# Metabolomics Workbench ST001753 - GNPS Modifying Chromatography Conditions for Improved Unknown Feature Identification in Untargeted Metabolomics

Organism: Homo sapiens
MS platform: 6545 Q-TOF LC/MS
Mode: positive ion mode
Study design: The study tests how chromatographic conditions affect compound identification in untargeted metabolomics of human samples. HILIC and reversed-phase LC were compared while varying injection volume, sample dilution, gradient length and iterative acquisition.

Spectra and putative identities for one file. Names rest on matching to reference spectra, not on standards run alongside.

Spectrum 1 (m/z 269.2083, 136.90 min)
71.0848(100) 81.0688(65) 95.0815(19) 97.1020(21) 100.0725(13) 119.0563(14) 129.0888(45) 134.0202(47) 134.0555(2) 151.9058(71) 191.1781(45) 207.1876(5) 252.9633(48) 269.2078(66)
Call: Unassigned.

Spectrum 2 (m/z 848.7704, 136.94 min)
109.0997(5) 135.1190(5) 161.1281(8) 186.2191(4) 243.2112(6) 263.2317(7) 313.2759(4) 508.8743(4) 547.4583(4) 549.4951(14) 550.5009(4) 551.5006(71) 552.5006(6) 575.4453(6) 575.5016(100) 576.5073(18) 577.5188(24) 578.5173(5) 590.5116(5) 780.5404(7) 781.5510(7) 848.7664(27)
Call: Level 3: TG 50:2 | C53H98O6 | [M+NH4]+.
Peak formulas, by exact mass: m/z 848.7664 C53H102NO6+ (precursor); m/z 590.5116 C37H68NO4+; m/z 577.5188 C37H69O4+; m/z 575.5016 C37H67O4+; m/z 551.5006 C35H67O4+; m/z 243.2112 C18H27+

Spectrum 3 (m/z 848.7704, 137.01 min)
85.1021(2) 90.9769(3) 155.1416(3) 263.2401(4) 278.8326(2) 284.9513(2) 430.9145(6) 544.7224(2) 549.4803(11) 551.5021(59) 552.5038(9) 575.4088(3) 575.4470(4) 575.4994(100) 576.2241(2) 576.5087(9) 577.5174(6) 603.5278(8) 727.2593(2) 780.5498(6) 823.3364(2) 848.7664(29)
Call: triacylglycerol; TG 50:2; C53H98O6; [M+NH4]+.
Peak formulas, by exact mass: m/z 848.7664 C53H102NO6+ (precursor); m/z 577.5174 C37H69O4+; m/z 575.4994 C37H67O4+; m/z 551.5021 C35H67O4+

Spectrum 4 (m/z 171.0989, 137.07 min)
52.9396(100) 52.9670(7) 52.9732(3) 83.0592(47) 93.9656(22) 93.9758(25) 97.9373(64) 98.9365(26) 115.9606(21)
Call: Not annotated.

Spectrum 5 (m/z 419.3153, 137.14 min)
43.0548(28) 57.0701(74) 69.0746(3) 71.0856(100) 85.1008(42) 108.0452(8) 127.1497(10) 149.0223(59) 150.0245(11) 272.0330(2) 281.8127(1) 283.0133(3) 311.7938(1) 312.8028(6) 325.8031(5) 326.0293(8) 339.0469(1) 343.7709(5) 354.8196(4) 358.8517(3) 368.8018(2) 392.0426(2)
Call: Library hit: Bis(3,5,5-trimethylhexyl) phthalate; C26H42O4; [M+H]+; CC(CCOC(=O)c1ccccc1C(=O)OCCC(C)CC(C)(C)C)CC(C)(C)C. Regioisomers cannot be ruled out by MS2.
Peak formulas, by exact mass: m/z 149.0223 C8H5O3+; m/z 85.1008 C6H13+; m/z 71.0856 C5H11+; m/z 57.0701 C4H9+; m/z 43.0548 C3H7+

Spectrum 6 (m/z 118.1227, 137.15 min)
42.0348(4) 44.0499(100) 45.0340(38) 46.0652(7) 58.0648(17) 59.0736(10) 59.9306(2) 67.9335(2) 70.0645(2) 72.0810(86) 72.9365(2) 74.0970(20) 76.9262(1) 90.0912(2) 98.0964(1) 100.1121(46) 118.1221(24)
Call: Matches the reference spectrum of N,N-Diethylethanolamine. Formula C6H15NO, ion [M+H]+, structure CCN(CC)CCO. Compound class: Organonitrogen compounds.
Peak formulas, by exact mass: m/z 118.1221 C6H16NO+ (precursor); m/z 100.1121 C6H14N+ (loss of H2O); m/z 74.0970 C4H12N+ (loss of C2H4O); m/z 72.0810 C4H10N+ (loss of C2H6O); m/z 70.0645 C4H8N+ (loss of C2H8O); m/z 58.0648 C3H8N+ (loss of C3H8O); m/z 46.0652 C2H8N+ (loss of C4H8O); m/z 45.0340 C2H5O+ (loss of C4H11N); m/z 44.0499 C2H6N+ (loss of C4H10O)

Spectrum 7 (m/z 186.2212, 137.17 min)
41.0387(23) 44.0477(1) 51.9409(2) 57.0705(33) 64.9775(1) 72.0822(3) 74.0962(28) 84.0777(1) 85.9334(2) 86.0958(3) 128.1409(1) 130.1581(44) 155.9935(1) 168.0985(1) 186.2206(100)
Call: Ion formula C12H28N+; adduct and structure open. Class: Organonitrogen compounds. Confidence 1.00.
Peak formulas, by exact mass: m/z 186.2206 C12H28N+ (precursor); m/z 130.1581 C8H20N+ (loss of C4H8); m/z 86.0958 C5H12N+ (loss of C7H16); m/z 74.0962 C4H12N+ (loss of C8H16); m/z 57.0705 C4H9+ (loss of C8H19N); m/z 41.0387 C3H5+ (loss of C9H23N)

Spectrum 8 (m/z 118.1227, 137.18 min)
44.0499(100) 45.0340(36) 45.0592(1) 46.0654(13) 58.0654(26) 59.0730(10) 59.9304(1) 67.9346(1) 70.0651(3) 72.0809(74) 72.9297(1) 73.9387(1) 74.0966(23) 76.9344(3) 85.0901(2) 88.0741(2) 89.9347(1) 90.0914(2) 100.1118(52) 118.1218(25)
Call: [M+H]+ of N,N-Diethylethanolamine (C6H15NO); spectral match. C(C)N(CC)CCO. Compound class: Organic nitrogen compounds / Organonitrogen compounds.
Peak formulas, by exact mass: m/z 118.1218 C6H16NO+ (precursor); m/z 100.1118 C6H14N+ (loss of H2O); m/z 74.0966 C4H12N+ (loss of C2H4O); m/z 72.0809 C4H10N+ (loss of C2H6O); m/z 70.0651 C4H8N+ (loss of C2H8O); m/z 58.0654 C3H8N+ (loss of C3H8O); m/z 46.0654 C2H8N+ (loss of C4H8O); m/z 45.0340 C2H5O+ (loss of C4H11N); m/z 44.0499 C2H6N+ (loss of C4H10O)

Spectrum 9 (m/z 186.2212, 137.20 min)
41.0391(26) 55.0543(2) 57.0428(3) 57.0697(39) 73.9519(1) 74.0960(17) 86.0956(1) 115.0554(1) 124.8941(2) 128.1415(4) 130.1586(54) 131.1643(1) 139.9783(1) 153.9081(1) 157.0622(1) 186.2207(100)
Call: Ion formula C12H28N+; adduct and structure open. Class: Organonitrogen compounds. Confidence 1.00.
Peak formulas, by exact mass: m/z 186.2207 C12H28N+ (precursor); m/z 130.1586 C8H20N+ (loss of C4H8); m/z 74.0960 C4H12N+ (loss of C8H16); m/z 57.0697 C4H9+ (loss of C8H19N); m/z 41.0391 C3H5+ (loss of C9H23N)

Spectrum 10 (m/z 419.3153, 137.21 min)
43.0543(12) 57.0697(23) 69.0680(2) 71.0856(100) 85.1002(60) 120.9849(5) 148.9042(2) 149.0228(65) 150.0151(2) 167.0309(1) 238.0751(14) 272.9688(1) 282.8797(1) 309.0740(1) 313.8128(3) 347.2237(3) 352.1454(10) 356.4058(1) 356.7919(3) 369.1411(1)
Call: Level 2: Bis(3,5,5-trimethylhexyl) phthalate | C26H42O4 | [M+H]+ | CC(CCOC(=O)c1ccccc1C(=O)OCCC(C)CC(C)(C)C)CC(C)(C)C A positional isomer or stereoisomer could give the same spectrum.
Peak formulas, by exact mass: m/z 149.0228 C8H5O3+; m/z 85.1002 C6H13+; m/z 71.0856 C5H11+; m/z 57.0697 C4H9+; m/z 43.0543 C3H7+

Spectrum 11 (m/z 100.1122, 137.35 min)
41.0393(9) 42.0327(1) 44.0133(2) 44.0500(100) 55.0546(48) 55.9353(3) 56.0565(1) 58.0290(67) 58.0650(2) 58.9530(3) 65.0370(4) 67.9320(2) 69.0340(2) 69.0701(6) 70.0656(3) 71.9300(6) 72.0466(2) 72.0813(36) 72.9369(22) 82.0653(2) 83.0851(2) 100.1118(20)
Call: Likely formula C6H13N ([M+H]+, ion C6H14N+). Confidence 0.97.
Structure candidates for C6H13N [M+H]+, most likely first: CC1CCCCN1 (0.13); Cyclohexylamine, NC1CCCCC1 (0.06); 2,5-dimethylpyrrolidine, CC1CCC(C)N1 (0.03); none of these (0.78)
Peak formulas, by exact mass: m/z 100.1118 C6H14N+ (precursor); m/z 72.0813 C4H10N+ (loss of C2H4); m/z 69.0701 C5H9+ (loss of CH5N); m/z 55.0546 C4H7+ (loss of C2H7N); m/z 44.0500 C2H6N+ (loss of C4H8); m/z 41.0393 C3H5+ (loss of C3H9N)

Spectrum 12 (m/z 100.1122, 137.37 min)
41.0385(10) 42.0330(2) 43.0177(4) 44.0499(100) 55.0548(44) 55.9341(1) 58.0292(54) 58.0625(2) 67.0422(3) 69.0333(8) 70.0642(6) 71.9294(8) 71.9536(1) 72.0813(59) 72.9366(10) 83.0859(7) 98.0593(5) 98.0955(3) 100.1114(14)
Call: Likely formula C6H13N ([M+H]+, ion C6H14N+). Confidence 0.97.
Structure candidates for C6H13N [M+H]+, most likely first: CC1CCCCN1 (0.13); Cyclohexylamine, NC1CCCCC1 (0.06); 2,5-dimethylpyrrolidine, CC1CCC(C)N1 (0.03); none of these (0.78)
Peak formulas, by exact mass: m/z 100.1114 C6H14N+ (precursor); m/z 83.0859 C6H11+ (loss of NH3); m/z 72.0813 C4H10N+ (loss of C2H4); m/z 70.0642 C4H8N+ (loss of C2H6); m/z 55.0548 C4H7+ (loss of C2H7N); m/z 44.0499 C2H6N+ (loss of C4H8); m/z 41.0385 C3H5+ (loss of C3H9N)
